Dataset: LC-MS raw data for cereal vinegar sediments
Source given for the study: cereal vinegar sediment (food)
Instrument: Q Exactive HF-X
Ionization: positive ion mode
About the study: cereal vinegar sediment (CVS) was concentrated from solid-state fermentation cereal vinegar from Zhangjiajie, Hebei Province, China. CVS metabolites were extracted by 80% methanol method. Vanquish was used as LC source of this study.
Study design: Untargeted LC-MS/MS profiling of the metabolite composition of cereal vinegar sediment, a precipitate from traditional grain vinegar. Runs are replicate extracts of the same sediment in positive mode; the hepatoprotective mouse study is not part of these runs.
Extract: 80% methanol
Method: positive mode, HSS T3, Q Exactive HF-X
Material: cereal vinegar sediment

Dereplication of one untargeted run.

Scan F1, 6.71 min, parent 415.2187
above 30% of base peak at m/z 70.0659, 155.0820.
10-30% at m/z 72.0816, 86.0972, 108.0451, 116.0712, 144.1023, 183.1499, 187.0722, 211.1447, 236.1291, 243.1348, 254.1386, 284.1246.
Ion C18H31N4O7+, likely [M+H]+ of C18H30N4O7; structure open. Estimated probability 0.99.
Peak formulas, by exact mass: 70.0659 = C4H8N+ | 72.0816 = C4H10N+ | 86.0972 = C5H12N+ | 108.0451 = C6H6NO+ | 116.0712 = C5H10NO2+ | 144.1023 = C7H14NO2+ | 155.0820 = C7H11N2O2+ | 183.1499 = C10H19N2O+ | 187.0722 = C7H11N2O4+ | 211.1447 = C11H19N2O2+ | 236.1291 = C13H18NO3+ | 243.1348 = C11H19N2O4+ | 254.1386 = C11H18N4O3+• | 284.1246 = C12H18N3O5+

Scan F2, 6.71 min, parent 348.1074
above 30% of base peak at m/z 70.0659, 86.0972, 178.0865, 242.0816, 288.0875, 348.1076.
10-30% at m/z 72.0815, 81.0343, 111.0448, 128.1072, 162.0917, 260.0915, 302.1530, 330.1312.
Tentative composition C17H18NO7+. Estimated probability 0.73.
Peak formulas, by exact mass: 70.0659 = C4H8N+ | 72.0815 = C4H10N+ | 81.0343 = C5H5O+ | 86.0972 = C5H12N+ | 111.0448 = C6H7O2+ | 162.0917 = C10H12NO+ | 178.0865 = C10H12NO2+ | 242.0816 = C14H12NO3+ | 288.0875 = C15H14NO5+ | 348.1076 = C17H18NO7+ (precursor)

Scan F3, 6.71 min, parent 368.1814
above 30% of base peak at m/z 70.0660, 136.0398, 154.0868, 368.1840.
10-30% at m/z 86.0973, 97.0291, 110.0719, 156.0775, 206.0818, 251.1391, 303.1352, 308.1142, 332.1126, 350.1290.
Ion formula C17H26N3O6+; adduct and structure open. Estimated probability 0.93.
Peak formulas, by exact mass: 70.0660 = C4H8N+ | 86.0973 = C5H12N+ | 97.0291 = C5H5O2+ | 110.0719 = C5H8N3+ | 136.0398 = C7H6NO2+ | 154.0868 = C8H12NO2+ | 156.0775 = C6H10N3O2+ | 206.0818 = C11H12NO3+ | 303.1352 = C16H19N2O4+ | 308.1142 = C15H18NO6+ | 368.1840 = C17H26N3O6+ (precursor)

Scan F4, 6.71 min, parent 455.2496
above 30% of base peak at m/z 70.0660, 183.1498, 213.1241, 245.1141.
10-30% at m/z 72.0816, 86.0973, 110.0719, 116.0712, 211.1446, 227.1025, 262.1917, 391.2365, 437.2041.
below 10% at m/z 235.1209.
Ion C21H35N4O7+, likely [M+H]+ of C21H34N4O7; structure open. Estimated probability 1.00.
Peak formulas, by exact mass: 70.0660 = C4H8N+ | 72.0816 = C4H10N+ | 86.0973 = C5H12N+ | 110.0719 = C5H8N3+ | 116.0712 = C5H10NO2+ | 183.1498 = C10H19N2O+ | 211.1446 = C11H19N2O2+ | 213.1241 = C10H17N2O3+ | 235.1209 = C11H15N4O2+ | 245.1141 = C10H17N2O5+ | 262.1917 = C15H24N3O+ | 391.2365 = C20H31N4O4+

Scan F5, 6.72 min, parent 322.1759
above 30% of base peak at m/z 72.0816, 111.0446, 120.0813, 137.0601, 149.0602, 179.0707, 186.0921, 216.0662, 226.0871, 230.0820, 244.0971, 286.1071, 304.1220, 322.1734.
Ion C16H24N3O4+, likely [M+H]+ of C16H23N3O4; structure open. Estimated probability 0.97.
Peak formulas, by exact mass: 72.0816 = C4H10N+ | 111.0446 = C6H7O2+ | 120.0813 = C8H10N+ | 137.0601 = C8H9O2+ | 149.0602 = C9H9O2+ | 179.0707 = C10H11O3+ | 186.0921 = C12H12NO+ | 226.0871 = C14H12NO2+ | 230.0820 = C13H12NO3+ | 244.0971 = C14H14NO3+

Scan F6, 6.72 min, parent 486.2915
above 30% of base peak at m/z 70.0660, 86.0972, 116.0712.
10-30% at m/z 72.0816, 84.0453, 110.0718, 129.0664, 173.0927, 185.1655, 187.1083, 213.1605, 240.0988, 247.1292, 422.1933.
Ion C22H40N5O7+, likely [M+H]+ of C22H39N5O7; structure open. Class: Polypeptides. Estimated probability 0.99.
Peak formulas, by exact mass: 70.0660 = C4H8N+ | 72.0816 = C4H10N+ | 84.0453 = C4H6NO+ | 86.0972 = C5H12N+ | 110.0718 = C5H8N3+ | 116.0712 = C5H10NO2+ | 129.0664 = C5H9N2O2+ | 173.0927 = C7H13N2O3+ | 185.1655 = C10H21N2O+ | 187.1083 = C8H15N2O3+ | 213.1605 = C11H21N2O2+ | 240.0988 = C10H14N3O4+ | 247.1292 = C10H19N2O5+

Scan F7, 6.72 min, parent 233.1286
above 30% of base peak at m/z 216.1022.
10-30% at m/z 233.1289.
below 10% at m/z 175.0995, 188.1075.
Ion formula C13H17N2O2+; adduct and structure open. Estimated probability 0.93.
Peak formulas, by exact mass: 188.1075 = C12H14NO+ | 216.1022 = C13H14NO2+ | 233.1289 = C13H17N2O2+ (precursor)

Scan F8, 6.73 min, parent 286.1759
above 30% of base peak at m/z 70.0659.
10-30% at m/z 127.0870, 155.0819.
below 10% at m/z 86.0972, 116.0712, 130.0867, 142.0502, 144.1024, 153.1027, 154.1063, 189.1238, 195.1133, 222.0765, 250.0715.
Ion C13H24N3O4+, likely [M+H]+ of C13H23N3O4; structure open. Estimated probability 0.94.
Candidates for C13H23N3O4 [M+H]+, with the chance of each: Gly-Pro-Ile, CCC(C)C(NC(=O)C1CCCN1C(=O)CN)C(=O)O 0.15 | Gly-Pro-Leu, CC(C)CC(NC(=O)C1CCCN1C(=O)CN)C(=O)O 0.10 | something else 0.75
Peak formulas, by exact mass: 70.0659 = C4H8N+ | 86.0972 = C5H12N+ | 116.0712 = C5H10NO2+ | 127.0870 = C6H11N2O+ | 130.0867 = C6H12NO2+ | 144.1024 = C7H14NO2+ | 153.1027 = C8H13N2O+ | 155.0819 = C7H11N2O2+ | 195.1133 = C10H15N2O2+

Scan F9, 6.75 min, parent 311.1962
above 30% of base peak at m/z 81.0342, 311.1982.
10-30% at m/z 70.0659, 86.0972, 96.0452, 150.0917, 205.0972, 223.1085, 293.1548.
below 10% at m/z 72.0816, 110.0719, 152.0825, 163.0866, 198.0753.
Ion formula C16H27N2O4+; adduct and structure open. This ion alone may not settle the call. Estimated probability 0.92.
Peak formulas, by exact mass: 70.0659 = C4H8N+ | 72.0816 = C4H10N+ | 81.0342 = C5H5O+ | 86.0972 = C5H12N+ | 96.0452 = C5H6NO+ | 150.0917 = C9H12NO+ | 163.0866 = C9H11N2O+ | 223.1085 = C11H15N2O3+ | 311.1982 = C16H27N2O4+ (precursor)

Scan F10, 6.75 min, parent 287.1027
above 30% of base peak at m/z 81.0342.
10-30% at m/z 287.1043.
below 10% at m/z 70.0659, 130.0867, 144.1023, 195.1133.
Tentative composition C15H15N2O4+. Estimated probability 0.80.
Peak formulas, by exact mass: 70.0659 = C4H8N+ | 81.0342 = C5H5O+ | 287.1043 = C15H15N2O4+ (precursor)

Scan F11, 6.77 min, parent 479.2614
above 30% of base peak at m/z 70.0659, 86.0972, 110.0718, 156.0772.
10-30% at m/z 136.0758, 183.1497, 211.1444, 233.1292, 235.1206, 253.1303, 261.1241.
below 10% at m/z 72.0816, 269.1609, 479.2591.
Ion C22H35N6O6+, likely [M+H]+ of C22H34N6O6; structure open. Class: Polypeptides. Estimated probability 0.97.
Peak formulas, by exact mass: 70.0659 = C4H8N+ | 72.0816 = C4H10N+ | 86.0972 = C5H12N+ | 110.0718 = C5H8N3+ | 136.0758 = C8H10NO+ | 156.0772 = C6H10N3O2+ | 183.1497 = C10H19N2O+ | 211.1444 = C11H19N2O2+ | 233.1292 = C13H17N2O2+ | 235.1206 = C11H15N4O2+ | 253.1303 = C11H17N4O3+ | 261.1241 = C14H17N2O3+ | 479.2591 = C22H35N6O6+ (precursor)

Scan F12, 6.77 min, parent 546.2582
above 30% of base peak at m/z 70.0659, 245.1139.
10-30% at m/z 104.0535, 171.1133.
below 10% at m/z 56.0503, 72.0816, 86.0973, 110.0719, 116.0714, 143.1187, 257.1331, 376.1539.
Ion C23H40N5O8S+, likely [M+H]+ of C23H39N5O8S; structure open. Estimated probability 1.00.
Peak formulas, by exact mass: 56.0503 = C3H6N+ | 70.0659 = C4H8N+ | 72.0816 = C4H10N+ | 86.0973 = C5H12N+ | 104.0535 = C4H10NS+ | 171.1133 = C8H15N2O2+ | 245.1139 = C10H17N2O5+

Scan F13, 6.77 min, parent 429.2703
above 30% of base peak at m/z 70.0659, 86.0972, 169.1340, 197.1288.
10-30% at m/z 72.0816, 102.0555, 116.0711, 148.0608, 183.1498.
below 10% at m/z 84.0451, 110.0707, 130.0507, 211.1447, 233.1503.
Ion formula C20H37N4O6+; adduct and structure open. Class: Polypeptides. Estimated probability 0.99.
Peak formulas, by exact mass: 70.0659 = C4H8N+ | 72.0816 = C4H10N+ | 84.0451 = C4H6NO+ | 86.0972 = C5H12N+ | 102.0555 = C4H8NO2+ | 116.0711 = C5H10NO2+ | 130.0507 = C5H8NO3+ | 148.0608 = C5H10NO4+ | 169.1340 = C9H17N2O+ | 183.1498 = C10H19N2O+ | 197.1288 = C10H17N2O2+ | 211.1447 = C11H19N2O2+ | 233.1503 = C10H21N2O4+

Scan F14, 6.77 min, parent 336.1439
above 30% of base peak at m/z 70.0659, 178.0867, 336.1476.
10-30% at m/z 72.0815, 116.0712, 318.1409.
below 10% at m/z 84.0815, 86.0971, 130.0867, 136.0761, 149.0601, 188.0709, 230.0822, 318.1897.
Ion C17H22NO6+, likely [M+H]+ of C17H21NO6; structure open. Estimated probability 0.71.
Peak formulas, by exact mass: 70.0659 = C4H8N+ | 72.0815 = C4H10N+ | 84.0815 = C5H10N+ | 86.0971 = C5H12N+ | 116.0712 = C5H10NO2+ | 130.0867 = C6H12NO2+ | 136.0761 = C8H10NO+ | 149.0601 = C9H9O2+ | 178.0867 = C10H12NO2+ | 188.0709 = C11H10NO2+ | 230.0822 = C13H12NO3+ | 336.1476 = C17H22NO6+ (precursor)

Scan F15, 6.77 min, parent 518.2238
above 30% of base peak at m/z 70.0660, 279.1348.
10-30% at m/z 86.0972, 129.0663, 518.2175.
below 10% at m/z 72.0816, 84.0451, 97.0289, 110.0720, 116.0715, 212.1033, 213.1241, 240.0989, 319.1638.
Ion C24H32N5O8+, likely [M+H]+ of C24H31N5O8; structure open. Estimated probability 0.99.
Peak formulas, by exact mass: 70.0660 = C4H8N+ | 72.0816 = C4H10N+ | 84.0451 = C4H6NO+ | 86.0972 = C5H12N+ | 110.0720 = C5H8N3+ | 116.0715 = C5H10NO2+ | 129.0663 = C5H9N2O2+ | 212.1033 = C9H14N3O3+ | 213.1241 = C10H17N2O3+ | 240.0989 = C10H14N3O4+ | 279.1348 = C14H19N2O4+

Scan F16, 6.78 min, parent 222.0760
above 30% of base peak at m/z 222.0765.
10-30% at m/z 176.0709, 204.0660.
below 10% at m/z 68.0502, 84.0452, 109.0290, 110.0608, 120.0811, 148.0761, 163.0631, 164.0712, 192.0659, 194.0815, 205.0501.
Ion formula C11H12NO4+; adduct and structure open. Estimated probability 1.00.
Peak formulas, by exact mass: 68.0502 = C4H6N+ | 84.0452 = C4H6NO+ | 109.0290 = C6H5O2+ | 110.0608 = C6H8NO+ | 120.0811 = C8H10N+ | 148.0761 = C9H10NO+ | 163.0631 = C9H9NO2+• | 164.0712 = C9H10NO2+ | 176.0709 = C10H10NO2+ | 192.0659 = C10H10NO3+ | 194.0815 = C10H12NO3+ | 204.0660 = C11H10NO3+ | 205.0501 = C11H9O4+ | 222.0765 = C11H12NO4+ (precursor)

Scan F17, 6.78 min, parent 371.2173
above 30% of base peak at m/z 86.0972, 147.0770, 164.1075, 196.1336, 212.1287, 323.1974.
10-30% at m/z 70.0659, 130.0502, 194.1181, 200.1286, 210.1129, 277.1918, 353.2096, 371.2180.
Ion formula C18H31N2O6+; adduct and structure open. Estimated probability 0.99.
Peak formulas, by exact mass: 70.0659 = C4H8N+ | 86.0972 = C5H12N+ | 130.0502 = C5H8NO3+ | 147.0770 = C5H11N2O3+ | 164.1075 = C10H14NO+ | 194.1181 = C11H16NO2+ | 196.1336 = C11H18NO2+ | 200.1286 = C10H18NO3+ | 210.1129 = C11H16NO3+ | 212.1287 = C11H18NO3+ | 277.1918 = C16H25N2O2+ | 323.1974 = C17H27N2O4+ | 353.2096 = C18H29N2O5+ | 371.2180 = C18H31N2O6+ (precursor)

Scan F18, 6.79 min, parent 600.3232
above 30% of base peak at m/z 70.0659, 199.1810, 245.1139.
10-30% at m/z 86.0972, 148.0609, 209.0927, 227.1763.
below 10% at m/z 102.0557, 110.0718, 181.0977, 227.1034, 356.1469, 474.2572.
Ion C27H46N5O10+, likely [M+H]+ of C27H45N5O10; structure open. Class: Polypeptides. Estimated probability 1.00.
Peak formulas, by exact mass: 70.0659 = C4H8N+ | 86.0972 = C5H12N+ | 102.0557 = C4H8NO2+ | 148.0609 = C5H10NO4+ | 181.0977 = C9H13N2O2+ | 199.1810 = C11H23N2O+ | 209.0927 = C10H13N2O3+ | 227.1034 = C10H15N2O4+ | 227.1763 = C12H23N2O2+ | 245.1139 = C10H17N2O5+ | 474.2572 = C20H36N5O8+

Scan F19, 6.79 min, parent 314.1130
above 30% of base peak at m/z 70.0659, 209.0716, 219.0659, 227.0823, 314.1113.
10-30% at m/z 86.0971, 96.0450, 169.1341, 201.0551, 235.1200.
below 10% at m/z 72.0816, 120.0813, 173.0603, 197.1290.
Tentative composition C16H16N3O4+. Estimated probability 0.56.
Peak formulas, by exact mass: 70.0659 = C4H8N+ | 72.0816 = C4H10N+ | 96.0450 = C5H6NO+ | 120.0813 = C8H10N+ | 173.0603 = C11H9O2+ | 201.0551 = C12H9O3+ | 209.0716 = C13H9N2O+ | 219.0659 = C12H11O4+ | 227.0823 = C13H11N2O2+ | 314.1113 = C16H16N3O4+ (precursor)

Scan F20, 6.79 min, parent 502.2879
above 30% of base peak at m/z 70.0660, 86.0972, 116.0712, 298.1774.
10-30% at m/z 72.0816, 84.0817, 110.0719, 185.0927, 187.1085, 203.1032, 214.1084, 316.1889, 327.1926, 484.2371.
Ion C22H40N5O8+, likely [M+H]+ of C22H39N5O8; structure open. Estimated probability 0.94.
Peak formulas, by exact mass: 70.0660 = C4H8N+ | 72.0816 = C4H10N+ | 84.0817 = C5H10N+ | 86.0972 = C5H12N+ | 110.0719 = C5H8N3+ | 116.0712 = C5H10NO2+ | 185.0927 = C8H13N2O3+ | 187.1085 = C8H15N2O3+ | 203.1032 = C8H15N2O4+ | 214.1084 = C10H16NO4+ | 298.1774 = C14H24N3O4+ | 316.1889 = C14H26N3O5+ | 327.1926 = C16H27N2O5+

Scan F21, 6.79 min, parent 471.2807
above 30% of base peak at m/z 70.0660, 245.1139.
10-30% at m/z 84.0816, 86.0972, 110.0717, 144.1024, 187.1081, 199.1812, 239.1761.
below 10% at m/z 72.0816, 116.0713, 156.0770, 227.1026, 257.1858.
Ion C22H39N4O7+, likely [M+H]+ of C22H38N4O7; structure open. Class: Polypeptides. Estimated probability 0.99.
Peak formulas, by exact mass: 70.0660 = C4H8N+ | 72.0816 = C4H10N+ | 84.0816 = C5H10N+ | 86.0972 = C5H12N+ | 110.0717 = C5H8N3+ | 116.0713 = C5H10NO2+ | 144.1024 = C7H14NO2+ | 156.0770 = C6H10N3O2+ | 187.1081 = C8H15N2O3+ | 199.1812 = C11H23N2O+ | 239.1761 = C13H23N2O2+ | 245.1139 = C10H17N2O5+

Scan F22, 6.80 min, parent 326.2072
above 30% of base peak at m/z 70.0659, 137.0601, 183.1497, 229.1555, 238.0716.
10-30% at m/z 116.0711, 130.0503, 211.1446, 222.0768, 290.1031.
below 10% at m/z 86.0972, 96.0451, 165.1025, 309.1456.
Ion C16H28N3O4+, likely [M+H]+ of C16H27N3O4; structure open. Estimated probability 1.00.
Peak formulas, by exact mass: 70.0659 = C4H8N+ | 86.0972 = C5H12N+ | 96.0451 = C5H6NO+ | 116.0711 = C5H10NO2+ | 130.0503 = C5H8NO3+ | 137.0601 = C8H9O2+ | 165.1025 = C9H13N2O+ | 183.1497 = C10H19N2O+ | 211.1446 = C11H19N2O2+ | 229.1555 = C11H21N2O3+

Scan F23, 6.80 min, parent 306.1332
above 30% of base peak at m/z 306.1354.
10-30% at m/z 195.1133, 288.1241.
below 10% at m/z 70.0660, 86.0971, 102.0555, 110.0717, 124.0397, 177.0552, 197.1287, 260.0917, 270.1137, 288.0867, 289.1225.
Ion formula C16H20NO5+; adduct and structure open. Estimated probability 0.98.
Peak formulas, by exact mass: 70.0660 = C4H8N+ | 86.0971 = C5H12N+ | 102.0555 = C4H8NO2+ | 124.0397 = C6H6NO2+ | 177.0552 = C10H9O3+ | 270.1137 = C16H16NO3+ | 288.1241 = C16H18NO4+ | 306.1354 = C16H20NO5+ (precursor)

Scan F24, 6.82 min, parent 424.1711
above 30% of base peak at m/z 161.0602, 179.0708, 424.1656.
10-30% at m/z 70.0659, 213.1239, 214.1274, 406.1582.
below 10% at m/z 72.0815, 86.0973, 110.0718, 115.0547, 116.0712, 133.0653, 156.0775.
Formula only (level 4): C19H25N3O8, [M+H]+.
Peak formulas, by exact mass: 70.0659 = C4H8N+ | 72.0815 = C4H10N+ | 86.0973 = C5H12N+ | 110.0718 = C5H8N3+ | 115.0547 = C9H7+ | 116.0712 = C5H10NO2+ | 133.0653 = C9H9O+ | 156.0775 = C6H10N3O2+ | 161.0602 = C10H9O2+ | 179.0708 = C10H11O3+ | 213.1239 = C10H17N2O3+

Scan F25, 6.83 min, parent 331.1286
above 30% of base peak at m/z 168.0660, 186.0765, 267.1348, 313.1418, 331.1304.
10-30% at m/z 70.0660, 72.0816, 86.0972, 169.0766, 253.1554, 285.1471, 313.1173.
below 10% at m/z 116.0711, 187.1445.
Tentative composition C17H19N2O5+. Estimated probability 0.67.
Peak formulas, by exact mass: 70.0660 = C4H8N+ | 72.0816 = C4H10N+ | 86.0972 = C5H12N+ | 116.0711 = C5H10NO2+ | 168.0660 = C8H10NO3+ | 169.0766 = C11H9N2+ | 186.0765 = C8H12NO4+ | 331.1304 = C17H19N2O5+ (precursor)

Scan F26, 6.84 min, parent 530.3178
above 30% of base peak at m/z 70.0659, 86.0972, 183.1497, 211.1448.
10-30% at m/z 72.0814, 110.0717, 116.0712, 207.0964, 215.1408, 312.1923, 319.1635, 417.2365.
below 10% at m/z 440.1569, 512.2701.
Ion C24H44N5O8+, likely [M+H]+ of C24H43N5O8; structure open. Class: Polypeptides. Estimated probability 0.99.
Peak formulas, by exact mass: 70.0659 = C4H8N+ | 72.0814 = C4H10N+ | 86.0972 = C5H12N+ | 110.0717 = C5H8N3+ | 116.0712 = C5H10NO2+ | 183.1497 = C10H19N2O+ | 211.1448 = C11H19N2O2+ | 215.1408 = C10H19N2O3+ | 312.1923 = C15H26N3O4+ | 319.1635 = C12H23N4O6+ | 417.2365 = C18H33N4O7+

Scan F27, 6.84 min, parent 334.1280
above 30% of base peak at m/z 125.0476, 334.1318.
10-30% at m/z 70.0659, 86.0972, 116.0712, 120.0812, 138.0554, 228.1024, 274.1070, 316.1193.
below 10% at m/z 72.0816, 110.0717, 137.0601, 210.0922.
Ion formula C17H20NO6+; adduct and structure open. Estimated probability 0.98.
Peak formulas, by exact mass: 70.0659 = C4H8N+ | 72.0816 = C4H10N+ | 86.0972 = C5H12N+ | 116.0712 = C5H10NO2+ | 120.0812 = C8H10N+ | 125.0476 = C6H7NO2+• | 137.0601 = C8H9O2+ | 138.0554 = C7H8NO2+ | 210.0922 = C14H12NO+ | 228.1024 = C14H14NO2+ | 316.1193 = C17H18NO5+ | 334.1318 = C17H20NO6+ (precursor)

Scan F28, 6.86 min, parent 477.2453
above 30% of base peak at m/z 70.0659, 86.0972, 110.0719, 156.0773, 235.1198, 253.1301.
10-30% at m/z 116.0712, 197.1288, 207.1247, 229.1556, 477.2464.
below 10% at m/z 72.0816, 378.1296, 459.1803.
Ion C22H33N6O6+, likely [M+H]+ of C22H32N6O6; structure open. Class: Polypeptides. Estimated probability 0.90.
Peak formulas, by exact mass: 70.0659 = C4H8N+ | 72.0816 = C4H10N+ | 86.0972 = C5H12N+ | 110.0719 = C5H8N3+ | 116.0712 = C5H10NO2+ | 156.0773 = C6H10N3O2+ | 197.1288 = C10H17N2O2+ | 207.1247 = C10H15N4O+ | 229.1556 = C11H21N2O3+ | 235.1198 = C11H15N4O2+ | 253.1301 = C11H17N4O3+ | 477.2464 = C22H33N6O6+ (precursor)

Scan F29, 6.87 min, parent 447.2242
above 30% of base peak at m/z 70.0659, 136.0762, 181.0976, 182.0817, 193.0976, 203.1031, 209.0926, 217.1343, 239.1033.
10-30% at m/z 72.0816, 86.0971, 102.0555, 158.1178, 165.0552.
Ion C22H31N4O6+, likely [M+H]+ of C22H30N4O6; structure open. Class: Polypeptides. Estimated probability 0.97.
Peak formulas, by exact mass: 70.0659 = C4H8N+ | 72.0816 = C4H10N+ | 86.0971 = C5H12N+ | 102.0555 = C4H8NO2+ | 136.0762 = C8H10NO+ | 158.1178 = C8H16NO2+ | 165.0552 = C9H9O3+ | 181.0976 = C9H13N2O2+ | 182.0817 = C9H12NO3+ | 193.0976 = C10H13N2O2+ | 203.1031 = C8H15N2O4+ | 209.0926 = C10H13N2O3+ | 217.1343 = C13H17N2O+ | 239.1033 = C11H15N2O4+

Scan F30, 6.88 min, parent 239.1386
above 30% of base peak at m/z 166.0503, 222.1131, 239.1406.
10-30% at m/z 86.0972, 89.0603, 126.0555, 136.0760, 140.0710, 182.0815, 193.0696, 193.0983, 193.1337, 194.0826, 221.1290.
Tentative composition C12H19N2O3+. Estimated probability 0.83.
Peak formulas, by exact mass: 86.0972 = C5H12N+ | 126.0555 = C6H8NO2+ | 136.0760 = C8H10NO+ | 140.0710 = C7H10NO2+ | 166.0503 = C8H8NO3+ | 182.0815 = C9H12NO3+ | 193.0983 = C10H13N2O2+ | 193.1337 = C11H17N2O+ | 194.0826 = C10H12NO3+ | 221.1290 = C12H17N2O2+ | 222.1131 = C12H16NO3+ | 239.1406 = C12H19N2O3+ (precursor)
